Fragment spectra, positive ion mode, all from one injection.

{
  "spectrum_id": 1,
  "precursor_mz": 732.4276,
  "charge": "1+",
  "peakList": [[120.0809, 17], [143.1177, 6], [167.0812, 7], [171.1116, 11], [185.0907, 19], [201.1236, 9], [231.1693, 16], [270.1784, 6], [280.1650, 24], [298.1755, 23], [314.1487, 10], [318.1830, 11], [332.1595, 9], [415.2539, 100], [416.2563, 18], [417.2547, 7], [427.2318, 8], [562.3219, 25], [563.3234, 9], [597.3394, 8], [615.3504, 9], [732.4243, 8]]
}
Likely formula C36H57N7O9 ([M+H]+, ion C36H58N7O9+). Estimated probability 0.92. It comes off at 254 s.
Annotated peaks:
m/z 120.0809 C8H10N+
m/z 143.1177 C7H15N2O+
m/z 167.0812 C8H11N2O2+
m/z 171.1116 C8H15N2O2+
m/z 185.0907 C8H13N2O3+
m/z 201.1236 C9H17N2O3+
m/z 231.1693 C11H23N2O3+
m/z 280.1650 C14H22N3O3+
m/z 298.1755 C14H24N3O4+
m/z 314.1487 C17H20N3O3+
m/z 318.1830 C20H22N4+•
m/z 332.1595 C17H22N3O4+
m/z 415.2539 C19H35N4O6+
m/z 417.2547 C15H37N4O9+
m/z 562.3219 C28H44N5O7+
m/z 732.4243 C36H58N7O9+ (precursor)

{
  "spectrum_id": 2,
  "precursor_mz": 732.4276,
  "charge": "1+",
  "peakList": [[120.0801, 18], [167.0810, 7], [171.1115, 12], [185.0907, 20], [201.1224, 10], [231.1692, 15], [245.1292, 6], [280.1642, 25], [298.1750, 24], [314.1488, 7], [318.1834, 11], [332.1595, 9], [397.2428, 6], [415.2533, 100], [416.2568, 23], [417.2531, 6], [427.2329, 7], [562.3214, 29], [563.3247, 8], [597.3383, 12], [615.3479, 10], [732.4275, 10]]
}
Likely formula C36H57N7O9 ([M+H]+, ion C36H58N7O9+). Estimated probability 0.92. It comes off at 256 s.
Annotated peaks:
m/z 120.0801 C8H10N+
m/z 167.0810 C8H11N2O2+
m/z 185.0907 C8H13N2O3+
m/z 201.1224 C9H17N2O3+
m/z 231.1692 C11H23N2O3+
m/z 280.1642 C14H22N3O3+
m/z 298.1750 C14H24N3O4+
m/z 314.1488 C17H20N3O3+
m/z 318.1834 C20H22N4+•
m/z 332.1595 C17H22N3O4+
m/z 415.2533 C19H35N4O6+
m/z 417.2531 C27H33N2O2+
m/z 562.3214 C28H44N5O7+
m/z 597.3383 C31H45N6O6+
m/z 615.3479 C31H47N6O7+
m/z 732.4275 C36H58N7O9+ (precursor)

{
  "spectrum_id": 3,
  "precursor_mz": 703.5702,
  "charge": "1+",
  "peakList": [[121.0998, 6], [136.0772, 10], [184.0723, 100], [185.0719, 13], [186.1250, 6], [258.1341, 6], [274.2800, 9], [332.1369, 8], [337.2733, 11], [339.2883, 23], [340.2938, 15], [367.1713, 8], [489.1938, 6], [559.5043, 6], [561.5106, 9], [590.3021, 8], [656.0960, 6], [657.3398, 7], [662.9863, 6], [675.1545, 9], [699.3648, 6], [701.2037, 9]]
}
sphingomyelin; SM 34:1;O2; C39H79N2O6P; [M+H]+. Only the total of carbons and double bonds is known. It comes off at 342 s.
Annotated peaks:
m/z 337.2733 C21H37O3+
m/z 339.2883 C21H39O3+
m/z 561.5106 C32H70N2O3P+

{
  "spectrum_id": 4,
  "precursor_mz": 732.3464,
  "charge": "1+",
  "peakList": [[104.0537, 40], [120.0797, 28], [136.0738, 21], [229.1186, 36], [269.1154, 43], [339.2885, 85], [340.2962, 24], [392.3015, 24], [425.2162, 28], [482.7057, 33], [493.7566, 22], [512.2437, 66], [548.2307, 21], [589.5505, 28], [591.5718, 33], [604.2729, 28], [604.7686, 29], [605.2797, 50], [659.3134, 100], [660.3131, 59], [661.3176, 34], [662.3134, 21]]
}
Ion C39H45F3N7O4+; neutral C39H44F3N7O4, RDBE 20; structure open. It comes off at 353 s.
Annotated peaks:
m/z 120.0797 C8H10N+
m/z 339.2885 C21H39O3+
m/z 512.2437 C30H31FN5O2+
m/z 604.2729 C33H36F2N5O4+
m/z 659.3134 C36H41F2N6O4+ loss of C3H4FN
m/z 660.3131 C37H41F3N5O3+ loss of C2H4N2O
m/z 661.3176 C35H41F2N7O4+•

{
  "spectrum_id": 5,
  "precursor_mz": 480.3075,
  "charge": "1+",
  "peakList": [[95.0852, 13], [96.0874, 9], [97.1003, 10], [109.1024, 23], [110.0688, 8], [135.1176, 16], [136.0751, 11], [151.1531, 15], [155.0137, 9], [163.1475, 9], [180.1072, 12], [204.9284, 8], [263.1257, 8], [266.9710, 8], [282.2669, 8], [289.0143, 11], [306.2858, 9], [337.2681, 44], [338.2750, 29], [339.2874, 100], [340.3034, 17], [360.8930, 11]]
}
lysophosphatidylethanolamine; LPE 18:1; C23H46NO7P; [M+H]+. Double-bond position and branching are not determined. It comes off at 363 s.
Annotated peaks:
m/z 95.0852 C7H11+
m/z 97.1003 C7H13+
m/z 136.0751 C8H10NO+
m/z 163.1475 C12H19+

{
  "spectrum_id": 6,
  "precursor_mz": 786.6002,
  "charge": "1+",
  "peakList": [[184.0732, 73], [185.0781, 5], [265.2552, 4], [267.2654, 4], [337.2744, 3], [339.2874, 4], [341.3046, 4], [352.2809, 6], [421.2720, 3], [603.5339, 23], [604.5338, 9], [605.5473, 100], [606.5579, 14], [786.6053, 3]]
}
Level 3: PC 36:2 | C44H84NO8P | [M+H]+. It comes off at 382 s.
Annotated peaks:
m/z 341.3046 C21H41O3+
m/z 603.5339 C39H71O4+
m/z 605.5473 C39H73O4+
m/z 786.6053 C44H85NO8P+ (precursor)

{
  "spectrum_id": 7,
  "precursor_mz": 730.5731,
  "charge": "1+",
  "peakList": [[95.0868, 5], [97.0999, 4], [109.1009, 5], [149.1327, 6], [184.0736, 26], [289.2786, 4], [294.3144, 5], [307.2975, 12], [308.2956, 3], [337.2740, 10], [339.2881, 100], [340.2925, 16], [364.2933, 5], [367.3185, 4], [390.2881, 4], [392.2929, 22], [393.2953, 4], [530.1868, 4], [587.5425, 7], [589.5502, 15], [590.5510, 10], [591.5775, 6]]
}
Ion formula C41H81NO7P+; adduct and structure open. Likely class: Glycerophospholipids. Estimated probability 0.99. It comes off at 383 s.
Annotated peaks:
m/z 109.1009 C8H13+
m/z 149.1327 C11H17+
m/z 294.3144 C20H40N+
m/z 339.2881 C21H39O3+
m/z 392.2929 C27H38NO+
m/z 590.5510 C38H72NO3+

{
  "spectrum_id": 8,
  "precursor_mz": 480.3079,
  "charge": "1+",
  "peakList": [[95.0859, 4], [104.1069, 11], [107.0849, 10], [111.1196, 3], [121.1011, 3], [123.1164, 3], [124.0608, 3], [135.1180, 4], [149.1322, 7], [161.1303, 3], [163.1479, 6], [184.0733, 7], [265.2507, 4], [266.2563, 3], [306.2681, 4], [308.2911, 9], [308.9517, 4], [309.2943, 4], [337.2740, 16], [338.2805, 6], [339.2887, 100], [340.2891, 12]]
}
Ion formula C23H47NO7P+; adduct and structure open. Likely class: Glycerophospholipids. Estimated probability 0.96. It comes off at 395 s.
Annotated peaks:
m/z 95.0859 C7H11+
m/z 104.1069 C5H14NO+
m/z 107.0849 C8H11+
m/z 149.1322 C11H17+
m/z 163.1479 C12H19+
m/z 338.2805 C17H41NO3P+
m/z 339.2887 C21H39O3+

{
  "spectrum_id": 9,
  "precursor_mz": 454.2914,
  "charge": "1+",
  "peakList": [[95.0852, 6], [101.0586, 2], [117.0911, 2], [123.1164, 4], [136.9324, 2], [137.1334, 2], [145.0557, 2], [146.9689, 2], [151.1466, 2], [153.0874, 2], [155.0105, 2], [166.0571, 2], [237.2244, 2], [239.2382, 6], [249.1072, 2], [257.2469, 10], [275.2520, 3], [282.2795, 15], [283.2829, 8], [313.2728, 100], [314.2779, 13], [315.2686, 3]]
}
Fragments are those of a lysophosphatidylethanolamine. Mass fits LPE 16:0, C21H44NO7P, as [M+H]+. It comes off at 398 s.
Annotated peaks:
m/z 95.0852 C7H11+
m/z 257.2469 C16H33O2+
m/z 313.2728 C19H37O3+

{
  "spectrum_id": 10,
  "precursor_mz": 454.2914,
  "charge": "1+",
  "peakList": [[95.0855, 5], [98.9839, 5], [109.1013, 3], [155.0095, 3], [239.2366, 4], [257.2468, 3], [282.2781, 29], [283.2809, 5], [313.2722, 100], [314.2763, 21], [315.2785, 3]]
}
[M+H]+ of LPE 16:0, C21H44NO7P (rule-based lipid annotation). It comes off at 406 s.
Annotated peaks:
m/z 95.0855 C7H11+
m/z 98.9839 H4O4P+
m/z 282.2781 C18H36NO+
m/z 313.2722 C19H37O3+

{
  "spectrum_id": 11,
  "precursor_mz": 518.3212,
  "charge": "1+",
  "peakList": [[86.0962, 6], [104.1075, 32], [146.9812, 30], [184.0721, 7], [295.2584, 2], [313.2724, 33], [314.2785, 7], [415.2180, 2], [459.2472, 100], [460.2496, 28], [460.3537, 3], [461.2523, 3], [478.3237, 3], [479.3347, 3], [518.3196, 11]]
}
Lipid LPC 16:0 (C24H50NO7P, [M+Na]+); chains and positions are not fixed. Estimated probability 0.95. It comes off at 407 s.
Annotated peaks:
m/z 86.0962 C5H12N+
m/z 104.1075 C5H14NO+
m/z 146.9812 C2H5NaO4P+
m/z 313.2724 C19H37O3+
m/z 459.2472 C21H41NaO7P+ loss of C3H9N

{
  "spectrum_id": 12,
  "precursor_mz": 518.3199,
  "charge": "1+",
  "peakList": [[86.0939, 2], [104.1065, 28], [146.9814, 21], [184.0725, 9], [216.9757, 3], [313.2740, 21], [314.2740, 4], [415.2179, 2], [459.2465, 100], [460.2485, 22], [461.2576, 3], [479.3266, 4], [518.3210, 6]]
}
Tentative: LPC 16:0 (C24H50NO7P, [M+Na]+). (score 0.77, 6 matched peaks). It comes off at 408 s.
Annotated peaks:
m/z 104.1065 C5H14NO+
m/z 146.9814 C2H5NaO4P+
m/z 459.2465 C21H41NaO7P+ loss of C3H9N
m/z 518.3210 C24H50NNaO7P+ (precursor)

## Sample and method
Sample origin: Homo sapiens
Mass spectrometer: maXis
Preparation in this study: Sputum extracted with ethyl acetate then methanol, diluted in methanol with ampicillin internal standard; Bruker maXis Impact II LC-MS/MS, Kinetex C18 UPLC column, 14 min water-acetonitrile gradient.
Run details: material: sputum; method: Bruker maXis Impact II, C18 reversed-phase LC-MS/MS; clinical group: cystic fibrosis; extract: ethyl acetate and methanol
Data set: Longitudinal CF Sputum Samples
Accession: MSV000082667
